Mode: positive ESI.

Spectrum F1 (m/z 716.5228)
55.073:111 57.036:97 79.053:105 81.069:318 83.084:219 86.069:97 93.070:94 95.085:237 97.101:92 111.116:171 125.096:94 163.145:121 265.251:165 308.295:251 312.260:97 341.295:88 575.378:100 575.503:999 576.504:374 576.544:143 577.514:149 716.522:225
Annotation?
[M+H]+ of PE 34:2, C39H74NO8P (rule-based lipid annotation). Elutes at 18.3 min.
Peak assignments: 93.070 C7H9+; 95.085 C7H11+; 97.101 C7H13+; 111.116 C8H15+; 125.096 C8H13O+; 308.295 C20H38NO+; 575.503 C37H67O4+; 716.522 C39H75NO8P+ (precursor)

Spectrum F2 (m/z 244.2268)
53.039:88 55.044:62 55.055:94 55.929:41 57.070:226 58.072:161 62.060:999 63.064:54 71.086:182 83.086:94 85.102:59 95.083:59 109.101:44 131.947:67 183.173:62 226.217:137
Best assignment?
Fragments are those of a N-acylethanolamine. Mass fits NAE 12:0, C14H29NO2, as [M+H]+. Elutes at 16.6 min.
Peak assignments: 53.039 C4H5+; 55.055 C4H7+; 57.070 C4H9+; 62.060 C2H8NO+; 71.086 C5H11+; 83.086 C6H11+; 85.102 C6H13+; 109.101 C8H13+; 183.173 C12H23O+

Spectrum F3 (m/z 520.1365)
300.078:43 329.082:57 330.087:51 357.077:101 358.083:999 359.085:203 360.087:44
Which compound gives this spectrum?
Not annotated. Elutes at 16.6 min.

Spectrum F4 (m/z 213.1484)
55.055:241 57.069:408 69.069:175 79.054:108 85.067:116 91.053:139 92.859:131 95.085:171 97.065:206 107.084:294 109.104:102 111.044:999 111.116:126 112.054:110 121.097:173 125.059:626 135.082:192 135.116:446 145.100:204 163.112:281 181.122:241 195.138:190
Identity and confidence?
Ion formula C12H21O3+; adduct and structure open. Elutes at 16.7 min.
Peak assignments: 55.055 C4H7+; 57.069 C4H9+; 79.054 C6H7+; 95.085 C7H11+; 97.065 C6H9O+; 111.044 C6H7O2+; 111.116 C8H15+; 125.059 C7H9O2+; 135.116 C10H15+; 163.112 C11H15O+; 181.122 C11H17O2+; 195.138 C12H19O2+

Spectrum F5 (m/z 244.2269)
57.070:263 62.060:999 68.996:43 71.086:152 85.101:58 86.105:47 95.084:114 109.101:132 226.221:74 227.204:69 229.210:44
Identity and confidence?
Lipid: NAE 12:0 (C14H29NO2, [M+H]+). Branching and the place of the chain on the backbone are not determined. Elutes at 16.7 min.
Peak assignments: 57.070 C4H9+; 62.060 C2H8NO+; 71.086 C5H11+; 85.101 C6H13+; 109.101 C8H13+

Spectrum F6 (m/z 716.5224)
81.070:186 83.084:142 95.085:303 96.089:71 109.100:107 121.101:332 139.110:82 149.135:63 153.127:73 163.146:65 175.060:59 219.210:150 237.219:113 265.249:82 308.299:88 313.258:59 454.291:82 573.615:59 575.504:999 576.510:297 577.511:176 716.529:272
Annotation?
PE 34:2, C39H74NO8P, [M+H]+; phosphatidylethanolamine by its class-specific fragments. Elutes at 18.0 min.
Peak assignments: 81.070 C6H9+; 95.085 C7H11+; 121.101 C9H13+; 153.127 C10H17O+; 175.060 C7H11O5+; 219.210 C16H27+; 454.291 C21H45NO7P+; 575.504 C37H67O4+; 716.529 C39H75NO8P+ (precursor)

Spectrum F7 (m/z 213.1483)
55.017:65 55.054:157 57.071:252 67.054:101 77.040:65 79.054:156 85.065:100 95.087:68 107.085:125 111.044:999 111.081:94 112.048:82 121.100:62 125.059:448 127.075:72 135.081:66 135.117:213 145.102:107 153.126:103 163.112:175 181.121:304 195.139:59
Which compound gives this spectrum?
C12H21O3+; most likely C12H20O3 as [M+H]+. No structure assigned. Elutes at 16.7 min.
Peak assignments: 55.017 C3H3O+; 55.054 C4H7+; 67.054 C5H7+; 79.054 C6H7+; 85.065 C5H9O+; 107.085 C8H11+; 111.044 C6H7O2+; 121.100 C9H13+; 125.059 C7H9O2+; 127.075 C7H11O2+; 135.081 C9H11O+; 135.117 C10H15+; 145.102 C11H13+; 153.126 C10H17O+; 163.112 C11H15O+

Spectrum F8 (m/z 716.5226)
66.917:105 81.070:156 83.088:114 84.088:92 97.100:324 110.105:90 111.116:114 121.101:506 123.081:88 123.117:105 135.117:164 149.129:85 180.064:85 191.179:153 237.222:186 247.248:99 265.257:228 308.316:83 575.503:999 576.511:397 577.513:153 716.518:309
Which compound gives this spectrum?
Fragments are those of a phosphatidylethanolamine. Mass fits PE 34:2, C39H74NO8P, as [M+H]+. Only the total of carbons and double bonds is known. Elutes at 17.7 min.
Peak assignments: 81.070 C6H9+; 111.116 C8H15+; 121.101 C9H13+; 123.081 C8H11O+; 123.117 C9H15+; 135.117 C10H15+; 191.179 C14H23+; 575.503 C37H67O4+; 576.511 C33H71NO4P+; 716.518 C39H75NO8P+ (precursor)

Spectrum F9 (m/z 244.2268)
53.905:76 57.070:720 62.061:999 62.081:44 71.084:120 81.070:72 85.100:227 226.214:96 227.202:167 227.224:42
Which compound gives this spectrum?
Neutral formula C14H29NO2 ([M+H]+); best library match N-lauroylethanolamine, SMILES CCCCCCCCCCCC(=O)NCCO. Chain isomers are possible. Compound class: Organic nitrogen compounds > Organonitrogen compounds. Elutes at 16.7 min.
Peak assignments: 57.070 C4H9+; 62.061 C2H8NO+; 81.070 C6H9+

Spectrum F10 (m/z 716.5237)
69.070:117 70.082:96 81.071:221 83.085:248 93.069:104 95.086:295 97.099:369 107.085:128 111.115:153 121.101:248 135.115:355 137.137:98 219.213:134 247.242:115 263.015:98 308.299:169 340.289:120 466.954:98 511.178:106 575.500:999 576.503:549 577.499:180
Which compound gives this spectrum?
Fragments are those of a phosphatidylethanolamine. Mass fits PE 34:2, C39H74NO8P, as [M+H]+. Elutes at 17.7 min.
Peak assignments: 69.070 C5H9+; 83.085 C6H11+; 93.069 C7H9+; 95.086 C7H11+; 107.085 C8H11+; 121.101 C9H13+; 247.242 C18H31+; 575.500 C37H67O4+

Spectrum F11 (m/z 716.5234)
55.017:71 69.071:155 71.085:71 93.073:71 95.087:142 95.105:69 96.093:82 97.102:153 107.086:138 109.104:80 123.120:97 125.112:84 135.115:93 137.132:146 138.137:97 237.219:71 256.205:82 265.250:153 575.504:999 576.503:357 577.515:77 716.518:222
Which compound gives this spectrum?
Fragments are those of a phosphatidylethanolamine. Mass fits PE 34:2, C39H74NO8P, as [M+H]+. Elutes at 17.6 min.
Peak assignments: 55.017 C3H3O+; 71.085 C5H11+; 97.102 C7H13+; 107.086 C8H11+; 137.132 C10H17+; 256.205 C18H26N+; 575.504 C37H67O4+; 577.515 C37H69O4+; 716.518 C39H75NO8P+ (precursor)

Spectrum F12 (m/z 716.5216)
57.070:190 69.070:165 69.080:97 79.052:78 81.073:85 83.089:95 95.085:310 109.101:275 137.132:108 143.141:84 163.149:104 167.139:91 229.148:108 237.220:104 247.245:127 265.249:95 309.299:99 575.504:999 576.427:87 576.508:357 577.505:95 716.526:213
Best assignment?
Level 3: PE 34:2 | C39H74NO8P | [M+H]+. Sum composition; the individual chains are not resolved. Elutes at 18.1 min.
Peak assignments: 57.070 C4H9+; 69.070 C5H9+; 95.085 C7H11+; 109.101 C8H13+; 137.132 C10H17+; 237.220 C16H29O+; 575.504 C37H67O4+; 716.526 C39H75NO8P+ (precursor)

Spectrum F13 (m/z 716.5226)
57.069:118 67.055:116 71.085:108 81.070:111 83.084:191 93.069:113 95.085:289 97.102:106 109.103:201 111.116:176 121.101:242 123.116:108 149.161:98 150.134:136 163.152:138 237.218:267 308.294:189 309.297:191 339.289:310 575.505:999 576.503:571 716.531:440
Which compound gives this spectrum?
PE 34:2, C39H74NO8P, [M+H]+; phosphatidylethanolamine by its class-specific fragments. Elutes at 18.3 min.
Peak assignments: 57.069 C4H9+; 67.055 C5H7+; 71.085 C5H11+; 81.070 C6H9+; 95.085 C7H11+; 111.116 C8H15+; 121.101 C9H13+; 123.116 C9H15+; 308.294 C20H38NO+; 339.289 C21H39O3+

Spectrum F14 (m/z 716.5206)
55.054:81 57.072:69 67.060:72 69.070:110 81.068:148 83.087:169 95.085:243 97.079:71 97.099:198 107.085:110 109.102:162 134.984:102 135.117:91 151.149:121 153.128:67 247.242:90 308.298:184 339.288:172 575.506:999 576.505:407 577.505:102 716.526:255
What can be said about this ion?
[M+H]+ of PE 34:2, C39H74NO8P (rule-based lipid annotation). Elutes at 17.9 min.
Peak assignments: 55.054 C4H7+; 69.070 C5H9+; 95.085 C7H11+; 107.085 C8H11+; 109.102 C8H13+; 134.984 C3H4O4P+; 135.117 C10H15+; 153.128 C10H17O+; 247.242 C18H31+; 339.288 C21H39O3+; 716.526 C39H75NO8P+ (precursor)

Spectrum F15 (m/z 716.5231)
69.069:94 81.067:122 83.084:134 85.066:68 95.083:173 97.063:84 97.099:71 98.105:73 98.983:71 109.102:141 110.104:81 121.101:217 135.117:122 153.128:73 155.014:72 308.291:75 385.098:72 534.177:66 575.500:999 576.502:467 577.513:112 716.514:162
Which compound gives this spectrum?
PE 34:2, C39H74NO8P, [M+H]+; phosphatidylethanolamine by its class-specific fragments. Elutes at 17.9 min.
Peak assignments: 69.069 C5H9+; 85.066 C5H9O+; 98.983 H4O4P+; 121.101 C9H13+; 135.117 C10H15+; 575.500 C37H67O4+; 716.514 C39H75NO8P+ (precursor)

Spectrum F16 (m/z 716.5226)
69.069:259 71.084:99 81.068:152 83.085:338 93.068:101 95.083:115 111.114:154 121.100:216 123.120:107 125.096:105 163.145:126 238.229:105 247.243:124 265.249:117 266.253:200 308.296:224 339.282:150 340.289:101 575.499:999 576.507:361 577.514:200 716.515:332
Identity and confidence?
[M+H]+ of PE 34:2, C39H74NO8P (rule-based lipid annotation). Elutes at 18.5 min.
Peak assignments: 71.084 C5H11+; 83.085 C6H11+; 125.096 C8H13O+; 716.515 C39H75NO8P+ (precursor)

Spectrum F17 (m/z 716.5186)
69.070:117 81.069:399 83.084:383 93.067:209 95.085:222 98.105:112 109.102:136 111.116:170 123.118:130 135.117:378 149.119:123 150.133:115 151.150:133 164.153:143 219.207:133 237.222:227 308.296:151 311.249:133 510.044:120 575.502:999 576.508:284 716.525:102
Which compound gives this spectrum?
PE 34:2, C39H74NO8P, [M+H]+; phosphatidylethanolamine by its class-specific fragments. Elutes at 17.7 min.
Peak assignments: 69.070 C5H9+; 81.069 C6H9+; 95.085 C7H11+; 111.116 C8H15+; 135.117 C10H15+; 149.119 C10H15N+•; 237.222 C16H29O+; 575.502 C37H67O4+; 716.525 C39H75NO8P+ (precursor)

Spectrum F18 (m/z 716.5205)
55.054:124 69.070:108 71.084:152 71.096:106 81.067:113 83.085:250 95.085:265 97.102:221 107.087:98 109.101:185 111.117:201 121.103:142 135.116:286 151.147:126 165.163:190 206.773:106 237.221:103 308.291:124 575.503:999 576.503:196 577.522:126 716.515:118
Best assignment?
phosphatidylethanolamine; PE 34:2; C39H74NO8P; [M+H]+. Elutes at 17.9 min.
Peak assignments: 55.054 C4H7+; 69.070 C5H9+; 71.084 C5H11+; 83.085 C6H11+; 95.085 C7H11+; 97.102 C7H13+; 109.101 C8H13+; 111.117 C8H15+; 135.116 C10H15+; 151.147 C11H19+; 165.163 C12H21+; 237.221 C16H29O+; 575.503 C37H67O4+; 716.515 C39H75NO8P+ (precursor)

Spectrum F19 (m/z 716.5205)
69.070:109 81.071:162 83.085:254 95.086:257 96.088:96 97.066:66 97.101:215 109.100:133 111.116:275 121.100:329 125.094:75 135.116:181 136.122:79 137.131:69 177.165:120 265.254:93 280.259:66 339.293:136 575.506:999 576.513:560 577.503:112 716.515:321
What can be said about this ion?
Level 3: PE 34:2 | C39H74NO8P | [M+H]+. Elutes at 18.3 min.
Peak assignments: 69.070 C5H9+; 83.085 C6H11+; 95.086 C7H11+; 97.101 C7H13+; 111.116 C8H15+; 121.100 C9H13+; 135.116 C10H15+; 339.293 C24H37N+•; 576.513 C33H71NO4P+; 716.515 C39H75NO8P+ (precursor)

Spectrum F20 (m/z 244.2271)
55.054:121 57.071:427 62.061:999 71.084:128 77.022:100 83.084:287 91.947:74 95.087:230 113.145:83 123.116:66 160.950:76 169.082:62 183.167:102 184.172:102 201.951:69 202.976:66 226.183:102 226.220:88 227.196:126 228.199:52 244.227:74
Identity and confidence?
Lipid: NAE 12:0 (C14H29NO2, [M+H]+). Branching and the place of the chain on the backbone are not determined. Elutes at 16.6 min.
Peak assignments: 55.054 C4H7+; 62.061 C2H8NO+; 71.084 C5H11+; 123.116 C9H15+; 244.227 C14H30NO2+ (precursor)

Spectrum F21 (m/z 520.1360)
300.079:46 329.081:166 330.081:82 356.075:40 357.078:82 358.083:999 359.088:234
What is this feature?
No annotation. Elutes at 16.6 min.

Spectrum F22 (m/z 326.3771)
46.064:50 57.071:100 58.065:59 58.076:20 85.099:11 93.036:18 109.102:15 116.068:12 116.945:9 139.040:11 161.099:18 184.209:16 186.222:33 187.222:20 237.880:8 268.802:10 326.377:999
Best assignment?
Ion formula C22H48N+; adduct and structure open. Class: Organonitrogen compounds. Elutes at 18.0 min.
Peak assignments: 46.064 C2H8N+; 57.071 C4H9+; 58.065 C3H8N+; 186.222 C12H28N+; 326.377 C22H48N+ (precursor)

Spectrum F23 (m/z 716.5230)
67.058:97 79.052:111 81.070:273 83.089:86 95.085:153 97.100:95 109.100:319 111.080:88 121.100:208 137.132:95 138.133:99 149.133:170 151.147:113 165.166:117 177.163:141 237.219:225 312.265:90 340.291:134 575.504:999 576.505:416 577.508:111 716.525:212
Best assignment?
[M+H]+ of PE 34:2, C39H74NO8P (rule-based lipid annotation). Elutes at 18.1 min.
Peak assignments: 81.070 C6H9+; 95.085 C7H11+; 109.100 C8H13+; 111.080 C7H11O+; 121.100 C9H13+; 137.132 C10H17+; 149.133 C11H17+; 177.163 C13H21+; 575.504 C37H67O4+; 716.525 C39H75NO8P+ (precursor)

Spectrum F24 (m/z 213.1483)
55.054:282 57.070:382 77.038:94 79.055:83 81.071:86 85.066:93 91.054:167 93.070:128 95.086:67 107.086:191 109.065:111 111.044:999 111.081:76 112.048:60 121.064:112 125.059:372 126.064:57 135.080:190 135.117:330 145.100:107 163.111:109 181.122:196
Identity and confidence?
C12H21O3+; most likely C12H20O3 as [M+H]+. No structure assigned. Elutes at 16.7 min.
Peak assignments: 55.054 C4H7+; 57.070 C4H9+; 77.038 C6H5+; 79.055 C6H7+; 91.054 C7H7+; 93.070 C7H9+; 107.086 C8H11+; 109.065 C7H9O+; 111.044 C6H7O2+; 111.081 C7H11O+; 125.059 C7H9O2+; 135.080 C9H11O+; 135.117 C10H15+; 163.111 C11H15O+; 181.122 C11H17O2+

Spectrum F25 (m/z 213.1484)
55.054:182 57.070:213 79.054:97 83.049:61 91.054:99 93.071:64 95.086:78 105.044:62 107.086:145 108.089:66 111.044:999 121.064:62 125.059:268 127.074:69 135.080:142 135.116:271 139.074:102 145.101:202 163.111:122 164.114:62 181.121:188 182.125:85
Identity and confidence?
C12H21O3+; most likely C12H20O3 as [M+H]+. No structure assigned. Elutes at 16.7 min.
Peak assignments: 55.054 C4H7+; 57.070 C4H9+; 79.054 C6H7+; 83.049 C5H7O+; 91.054 C7H7+; 95.086 C7H11+; 107.086 C8H11+; 111.044 C6H7O2+; 125.059 C7H9O2+; 127.074 C7H11O2+; 135.080 C9H11O+; 135.116 C10H15+; 139.074 C8H11O2+; 145.101 C11H13+; 163.111 C11H15O+

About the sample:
Acquired on: Bruker Daltonics maXis series
Sample: run type: pooled QC; method: concentrated injection, positive mode
Data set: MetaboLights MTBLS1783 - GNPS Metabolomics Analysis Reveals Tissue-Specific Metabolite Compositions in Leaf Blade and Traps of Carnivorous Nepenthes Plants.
